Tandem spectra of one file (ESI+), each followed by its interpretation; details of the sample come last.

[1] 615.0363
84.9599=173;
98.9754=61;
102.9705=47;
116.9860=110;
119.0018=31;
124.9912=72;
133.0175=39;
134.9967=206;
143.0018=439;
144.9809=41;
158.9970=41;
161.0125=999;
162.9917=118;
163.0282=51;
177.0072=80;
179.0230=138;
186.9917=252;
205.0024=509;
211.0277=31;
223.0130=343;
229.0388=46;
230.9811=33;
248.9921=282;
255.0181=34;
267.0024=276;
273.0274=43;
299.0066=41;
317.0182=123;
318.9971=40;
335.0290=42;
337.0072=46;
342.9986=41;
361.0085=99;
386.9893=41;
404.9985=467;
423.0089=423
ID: Unassigned. Elutes at 5.0 min.

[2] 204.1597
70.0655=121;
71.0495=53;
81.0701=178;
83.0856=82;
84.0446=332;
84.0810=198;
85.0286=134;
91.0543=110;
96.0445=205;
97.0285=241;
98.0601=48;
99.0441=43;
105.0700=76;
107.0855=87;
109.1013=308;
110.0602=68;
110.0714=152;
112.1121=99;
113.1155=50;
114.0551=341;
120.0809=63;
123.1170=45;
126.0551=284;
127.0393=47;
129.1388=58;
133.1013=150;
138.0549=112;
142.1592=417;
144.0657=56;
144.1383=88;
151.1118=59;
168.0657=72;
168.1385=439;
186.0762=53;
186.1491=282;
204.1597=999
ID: Peaks explained: 168.1385 C10H18NO+, 142.1592 C9H20N+. Ion formula C10H22NO3+; adduct and structure open. Elutes at 7.3 min.

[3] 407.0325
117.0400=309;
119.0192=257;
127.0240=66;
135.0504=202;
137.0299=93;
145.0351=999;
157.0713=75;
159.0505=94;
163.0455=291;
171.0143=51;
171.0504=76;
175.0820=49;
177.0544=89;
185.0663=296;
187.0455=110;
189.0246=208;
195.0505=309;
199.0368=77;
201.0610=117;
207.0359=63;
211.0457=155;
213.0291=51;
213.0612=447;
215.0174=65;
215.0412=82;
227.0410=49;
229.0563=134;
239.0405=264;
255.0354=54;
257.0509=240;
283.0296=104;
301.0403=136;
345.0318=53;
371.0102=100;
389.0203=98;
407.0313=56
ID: Unassigned. Elutes at 4.9 min.

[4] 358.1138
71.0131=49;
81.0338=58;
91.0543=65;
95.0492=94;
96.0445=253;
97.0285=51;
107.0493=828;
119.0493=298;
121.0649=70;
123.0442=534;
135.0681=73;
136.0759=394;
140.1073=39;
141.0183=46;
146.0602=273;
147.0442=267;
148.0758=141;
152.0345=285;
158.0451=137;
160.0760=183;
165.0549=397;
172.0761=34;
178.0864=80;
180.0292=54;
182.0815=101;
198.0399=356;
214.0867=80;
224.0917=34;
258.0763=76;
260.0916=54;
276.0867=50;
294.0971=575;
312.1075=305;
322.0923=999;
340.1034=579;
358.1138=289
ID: Assigned ions: 340.1034 C15H18NO8+, 322.0923 C15H16NO7+, 107.0493 C7H7O+. Likely formula C15H19NO9 ([M+H]+, ion C15H20NO9+). Likely class: Carboxylic acids and derivatives. Elutes at 5.3 min.
Candidates for C15H19NO9 [M+H]+, with the chance of each: O=C(O)C(Cc1ccc(O)cc1)NC(=O)C1OC(O)C(O)C(O)C1O (in silico): 0.17; something else: 0.83

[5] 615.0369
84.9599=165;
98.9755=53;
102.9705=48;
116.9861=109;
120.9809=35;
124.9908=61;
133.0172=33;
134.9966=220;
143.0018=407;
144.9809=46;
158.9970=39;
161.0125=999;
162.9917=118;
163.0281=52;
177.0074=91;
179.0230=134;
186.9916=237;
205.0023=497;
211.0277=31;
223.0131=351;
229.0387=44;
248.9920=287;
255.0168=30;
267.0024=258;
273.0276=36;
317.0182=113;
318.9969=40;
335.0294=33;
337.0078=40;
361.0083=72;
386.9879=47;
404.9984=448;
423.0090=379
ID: No annotation. Elutes at 4.8 min.

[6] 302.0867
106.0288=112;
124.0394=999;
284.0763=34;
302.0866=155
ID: Main product ions: 124.0394 C6H6NO2+, 106.0288 C6H4NO+. Likely formula C12H15NO8 ([M+H]+, ion C12H16NO8+). Elutes at 5.4 min.
Candidates for C12H15NO8 [M+H]+, with the chance of each: O=C(OC(=O)C(O)C(O)C(O)C(O)CO)c1cccnc1: 0.09; O=C(OCC(O)C(O)C(O)C(O)C(=O)O)c1cccnc1 (in silico): 0.05; O=C(OC1(O)OC(CO)C(O)C(O)C1O)c1cccnc1: 0.03; something else: 0.83

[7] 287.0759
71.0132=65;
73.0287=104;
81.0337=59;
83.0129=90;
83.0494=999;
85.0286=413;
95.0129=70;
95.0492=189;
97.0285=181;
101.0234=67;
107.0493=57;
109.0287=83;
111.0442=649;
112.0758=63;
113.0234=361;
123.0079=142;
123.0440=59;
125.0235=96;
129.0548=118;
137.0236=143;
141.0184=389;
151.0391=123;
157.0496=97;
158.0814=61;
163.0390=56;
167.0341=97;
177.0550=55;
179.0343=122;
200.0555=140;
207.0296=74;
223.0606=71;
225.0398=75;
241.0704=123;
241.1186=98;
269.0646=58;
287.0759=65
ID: Tentative composition C12H15O8+. Elutes at 5.5 min.

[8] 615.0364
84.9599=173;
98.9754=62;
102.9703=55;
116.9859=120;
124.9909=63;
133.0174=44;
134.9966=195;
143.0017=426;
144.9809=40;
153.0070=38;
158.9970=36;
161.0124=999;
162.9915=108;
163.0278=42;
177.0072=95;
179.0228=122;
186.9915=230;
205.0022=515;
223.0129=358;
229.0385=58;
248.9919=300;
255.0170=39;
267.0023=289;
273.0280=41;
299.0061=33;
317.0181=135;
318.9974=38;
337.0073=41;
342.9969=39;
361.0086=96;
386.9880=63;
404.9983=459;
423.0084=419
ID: Not annotated. Elutes at 5.1 min.

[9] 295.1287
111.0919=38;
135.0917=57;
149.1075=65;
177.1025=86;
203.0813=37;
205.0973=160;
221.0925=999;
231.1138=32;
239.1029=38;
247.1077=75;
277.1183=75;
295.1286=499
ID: Fragments: 277.1183 C14H17N2O4+, 247.1077 C13H15N2O3+, 221.0925 C11H13N2O3+, 205.0973 C11H13N2O2+, 177.1025 C10H13N2O+, 149.1075 C9H13N2+. Ion formula C14H19N2O5+; adduct and structure open. Elutes at 5.4 min.

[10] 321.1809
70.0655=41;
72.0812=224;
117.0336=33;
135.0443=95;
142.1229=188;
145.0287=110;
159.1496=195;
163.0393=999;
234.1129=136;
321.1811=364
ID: Fragments: 163.0393 C9H7O3+, 159.1496 C8H19N2O+, 72.0812 C4H10N+. Likely formula C17H24N2O4 ([M+H]+, ion C17H25N2O4+). Likely class: Cinnamic acids and derivatives. Elutes at 7.6 min.
Candidates for C17H24N2O4 [M+H]+, with the chance of each: CC(C)C(=O)NCCCCNC(=O)C=Cc1ccc(O)c(O)c1 (in silico): 0.12; CCCC(=O)NCCCCNC(=O)C=Cc1ccc(O)c(O)c1 (in silico): 0.04; O=C(C=Cc1ccc(O)c(O)c1)NCCCCN1CCOCC1 (in silico): 0.03; something else: 0.81

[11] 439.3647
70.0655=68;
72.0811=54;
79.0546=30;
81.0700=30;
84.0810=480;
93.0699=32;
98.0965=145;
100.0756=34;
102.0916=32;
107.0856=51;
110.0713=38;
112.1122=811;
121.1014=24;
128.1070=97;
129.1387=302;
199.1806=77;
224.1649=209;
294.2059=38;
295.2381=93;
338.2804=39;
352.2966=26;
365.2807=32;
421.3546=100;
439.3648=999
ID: Fragments: 129.1387 C7H17N2+, 112.1122 C7H14N+, 84.0810 C5H10N+. Likely formula C24H46N4O3 ([M+H]+, ion C24H47N4O3+). Elutes at 7.3 min.

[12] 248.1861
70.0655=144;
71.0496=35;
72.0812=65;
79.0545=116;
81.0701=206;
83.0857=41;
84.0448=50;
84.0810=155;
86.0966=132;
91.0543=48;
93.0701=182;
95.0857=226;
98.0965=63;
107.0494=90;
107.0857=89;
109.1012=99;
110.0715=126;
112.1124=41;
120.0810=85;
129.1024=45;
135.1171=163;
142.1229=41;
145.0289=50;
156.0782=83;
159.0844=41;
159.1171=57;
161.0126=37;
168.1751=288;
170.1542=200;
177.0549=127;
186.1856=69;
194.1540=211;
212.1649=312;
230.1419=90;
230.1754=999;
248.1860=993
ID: Fragments: 230.1754 C12H24NO3+, 212.1649 C12H22NO2+, 168.1751 C11H22N+, 95.0857 C7H11+. Likely formula C12H25NO4 ([M+H]+, ion C12H26NO4+). Elutes at 7.4 min.

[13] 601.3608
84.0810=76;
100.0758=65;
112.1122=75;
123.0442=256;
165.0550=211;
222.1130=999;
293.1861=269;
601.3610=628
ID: Peaks explained: 293.1861 C16H25N2O3+, 222.1130 C12H16NO3+. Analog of Kukoamine B (NCCCN(CCCCNCCCNC(=O)CCc1ccc(O)c(O)c1)C(=O)CCc1ccc(O)c(O)c1); mass difference +70.0419, +C4H6O. (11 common, 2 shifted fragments) Likely C32H48N4O7, observed as [M+H]+. Elutes at 7.5 min.

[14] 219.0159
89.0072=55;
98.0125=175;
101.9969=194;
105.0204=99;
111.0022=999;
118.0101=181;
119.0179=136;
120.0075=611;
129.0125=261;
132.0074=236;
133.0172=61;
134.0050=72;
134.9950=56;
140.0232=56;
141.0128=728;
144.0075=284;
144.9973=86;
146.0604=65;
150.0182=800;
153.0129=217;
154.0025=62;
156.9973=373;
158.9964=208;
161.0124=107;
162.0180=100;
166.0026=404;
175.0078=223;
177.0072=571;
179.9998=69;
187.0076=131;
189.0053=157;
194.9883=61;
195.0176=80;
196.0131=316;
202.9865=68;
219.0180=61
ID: No annotation. Elutes at 5.2 min.

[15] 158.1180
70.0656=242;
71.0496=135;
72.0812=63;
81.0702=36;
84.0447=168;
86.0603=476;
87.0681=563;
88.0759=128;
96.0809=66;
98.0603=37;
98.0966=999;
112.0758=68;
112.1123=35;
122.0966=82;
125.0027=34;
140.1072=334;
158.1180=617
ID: Main product ions: 140.1072 C8H14NO+, 98.0966 C6H12N+, 86.0603 C4H8NO+, 84.0447 C4H6NO+, 71.0496 C4H7O+, 70.0656 C4H8N+. Likely formula C8H15NO2 ([M+H]+, ion C8H16NO2+). Elutes at 7.4 min.

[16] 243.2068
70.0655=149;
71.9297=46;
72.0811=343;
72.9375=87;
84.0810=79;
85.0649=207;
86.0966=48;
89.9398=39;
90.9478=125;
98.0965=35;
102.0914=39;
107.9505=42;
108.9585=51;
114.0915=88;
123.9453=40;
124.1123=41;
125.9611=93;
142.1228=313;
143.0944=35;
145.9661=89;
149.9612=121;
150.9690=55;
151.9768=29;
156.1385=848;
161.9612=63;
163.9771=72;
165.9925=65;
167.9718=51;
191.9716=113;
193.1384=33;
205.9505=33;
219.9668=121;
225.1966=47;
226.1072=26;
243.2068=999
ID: Fragment formulas: 156.1385 C9H18NO+, 142.1228 C8H16NO+, 114.0915 C6H12NO+, 85.0649 C5H9O+, 72.0811 C4H10N+, 70.0655 C4H8N+. Likely formula C13H26N2O2 ([M+H]+, ion C13H27N2O2+). Elutes at 7.2 min.

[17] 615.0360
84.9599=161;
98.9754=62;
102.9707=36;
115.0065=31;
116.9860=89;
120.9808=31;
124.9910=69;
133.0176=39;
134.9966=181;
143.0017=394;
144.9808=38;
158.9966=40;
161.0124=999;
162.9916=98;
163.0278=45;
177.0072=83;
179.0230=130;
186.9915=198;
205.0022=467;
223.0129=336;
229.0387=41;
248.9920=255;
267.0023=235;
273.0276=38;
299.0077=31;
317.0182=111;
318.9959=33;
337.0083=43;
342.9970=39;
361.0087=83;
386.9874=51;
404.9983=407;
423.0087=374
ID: Unassigned. Elutes at 5.3 min.

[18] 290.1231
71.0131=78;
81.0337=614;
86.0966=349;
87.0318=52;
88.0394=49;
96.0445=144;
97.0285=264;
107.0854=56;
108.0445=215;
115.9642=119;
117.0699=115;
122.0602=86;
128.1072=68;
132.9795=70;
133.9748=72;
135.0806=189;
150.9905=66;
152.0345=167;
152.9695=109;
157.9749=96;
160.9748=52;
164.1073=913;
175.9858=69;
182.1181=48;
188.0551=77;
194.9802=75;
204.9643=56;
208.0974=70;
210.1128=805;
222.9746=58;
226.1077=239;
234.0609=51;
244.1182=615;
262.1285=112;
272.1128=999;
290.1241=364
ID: Peaks explained: 272.1128 C12H18NO6+, 244.1182 C11H18NO5+, 210.1128 C11H16NO3+, 164.1073 C10H14NO+. Tentative composition C12H20NO7+. Elutes at 5.5 min.
Candidates for C12H19NO7 [M+H]+, with the chance of each: CC(C)CC(NC(=O)C1=CC(O)C(O)C(O)O1)C(=O)O (in silico): 0.12; something else: 0.88

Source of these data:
Sample origin: Solanum lycopersicum
MS platform: Q Exactive
Study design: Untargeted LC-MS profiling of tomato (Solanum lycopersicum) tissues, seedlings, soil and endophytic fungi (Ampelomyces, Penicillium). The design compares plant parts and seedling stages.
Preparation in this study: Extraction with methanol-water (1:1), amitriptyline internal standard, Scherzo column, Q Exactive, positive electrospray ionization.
Material: Locular Tissue
Extract: methanol-water (1:1)
Method: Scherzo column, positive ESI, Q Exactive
Data set: Tomato Endophyte Positive Mode
Repository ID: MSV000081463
